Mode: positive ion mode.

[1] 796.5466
796.5475; 100% (C42H80NNaO9P+ precursor)
613.4808; 71% (C39H65O5+ loss of C3H15NNaO4P)
184.0730; 31%
614.4835; 24%
737.4733; 18%
146.9809; 17% (C2H5NaO4P+)
86.0957; 9%
738.4761; 7%
780.5547; 6%
615.4880; 5%
573.4866; 3%
781.5546; 2%
124.9995; 2%
-> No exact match. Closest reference: PC 34:1 ([M+Na]+ 782.5670), shifted by +13.9793 (+O -H2). 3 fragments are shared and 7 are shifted. That gives C42H80NO9P ([M+Na]+). The formula is firmer than the structure. Eluted at 11.1 min.

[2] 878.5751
184.0732; 100% (C5H15NO4P+)
575.5021; 75% (C37H67O4+)
576.5054; 30%
878.5775; 28% (C45H85NO13P+ precursor)
220.0365; 12% (C7H11NO5P+)
860.5555; 11%
188.0897; 11%
81.0677; 11%
876.6927; 9%
577.5148; 8% (C37H69O4+)
268.0608; 8%
185.0782; 7%
137.1321; 7% (C10H17+)
794.5146; 6% (C40H77NO12P+ loss of C5H8O)
874.6837; 6%
266.9956; 5%
95.0829; 5%
842.5477; 5% (C45H81NO11P+ loss of 2 H2O)
161.1304; 5%
875.5958; 5%
861.5842; 5%
152.0682; 5%
304.0803; 4% (C15H14NO6+)
528.3322; 4%
246.9152; 4%
305.0835; 4%
874.6016; 4%
186.0726; 4%
106.0664; 4%
209.0124; 3%
239.2283; 3%
111.1179; 3%
343.9697; 3%
469.3046; 3%
542.4982; 3%
550.3575; 3%
-> Composition C45H85NO13P+; not identified further. (p = 0.98). Eluted at 12.5 min.

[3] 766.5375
184.0731; 100% (C5H15NO4P+)
625.5185; 53% (C41H69O4+ loss of C2H8NO4P)
764.5218; 38%
626.5222; 24%
766.5378; 19% (C43H77NO8P+ precursor)
164.0061; 16%
623.5006; 9%
124.9980; 9%
624.5064; 7%
627.5217; 7%
601.5180; 7% (C39H69O4+ loss of C4H8NO4P)
120.9652; 7%
185.0771; 5%
97.0998; 4% (C7H13+)
341.3060; 4%
601.5568; 3%
101.0700; 3%
339.2845; 3%
124.9353; 3%
255.2232; 3%
-> Composition C43H77NO8P+; not identified further. Likely class: Glycerophospholipids. (p = 0.95). Eluted at 13.4 min.

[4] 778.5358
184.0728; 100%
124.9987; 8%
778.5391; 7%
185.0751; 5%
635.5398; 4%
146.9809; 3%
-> Composition C42H78NNaO8P+; not identified further. Likely class: Glycerophospholipids. This ion alone may not settle the call. (p = 0.97). Eluted at 13.6 min.

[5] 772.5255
184.0720; 100%
772.5266; 49% (C43H76NNaO7P+ precursor)
631.5088; 15%
120.9655; 11%
768.5494; 10%
164.0061; 10%
185.0766; 7%
770.5599; 7%
124.9991; 6%
95.0847; 6% (C7H11+)
768.4896; 5%
769.5657; 5%
769.4915; 5%
729.5054; 4%
635.5386; 4%
123.1125; 4%
186.0777; 4%
176.9887; 4%
632.5049; 4%
185.9930; 4%
463.2197; 4%
86.0958; 3%
769.6589; 3%
636.5443; 3%
-> Composition C43H76NNaO7P+; not identified further. Likely class: Glycerophospholipids. This ion alone may not settle the call. (p = 0.98). Eluted at 13.7 min.

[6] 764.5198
184.0729; 100%
764.5267; 29%
185.0773; 25%
164.0074; 17% (C2H8NNaO4P+)
101.0705; 16%
625.5291; 15%
626.5190; 11%
125.0003; 9%
120.9639; 8%
760.5812; 7%
623.4934; 7%
385.2706; 7%
761.5806; 7%
108.0883; 6%
761.4809; 6%
86.0953; 5% (C5H12N+)
146.9783; 5%
761.5192; 5%
119.0859; 5% (C9H11+)
194.9959; 4%
627.5398; 4%
91.0524; 4%
339.2932; 4%
109.1036; 3%
762.5496; 3%
152.1497; 3%
601.5242; 3%
464.3156; 3%
633.1057; 3%
226.0197; 3%
313.2668; 3%
762.6891; 3%
603.5148; 3%
721.4743; 3%
-> Composition C41H76NNaO8P+; not identified further. Likely class: Glycerophospholipids. This ion alone may not settle the call. (p = 0.92). Eluted at 13.8 min.

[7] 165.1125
165.1122; 100% (C8H13N4+ precursor)
124.0869; 27% (C6H10N3+ loss of C2H3N)
148.0861; 26% (C8H10N3+ loss of NH3)
125.0821; 20% (C5H9N4+ loss of C3H4)
107.0595; 16% (C6H7N2+ loss of C2H6N2)
83.0602; 14% (C4H7N2+ loss of C4H6N2)
147.0914; 6%
119.0555; 5%
125.0646; 5%
149.0869; 4%
123.9615; 4%
123.0946; 3%
126.0790; 3%
132.0636; 3%
122.0961; 3%
126.1000; 3%
106.0640; 3% (C7H8N+ loss of CH5N3)
123.0745; 3%
139.0692; 2%
128.9585; 2%
121.0817; 2%
137.1076; 2%
116.9508; 2%
-> Composition C8H13N4+; not identified further. (p = 1.00). Eluted at 14.6 min.

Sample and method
Organism or sample type: Homo sapiens
Acquired on: maXis 4G
Preparation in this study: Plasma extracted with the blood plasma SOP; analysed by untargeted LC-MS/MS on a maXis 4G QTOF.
Clinical group: liver cirrhosis
Material: blood plasma
Project: Nobel twin study blood plasma
MassIVE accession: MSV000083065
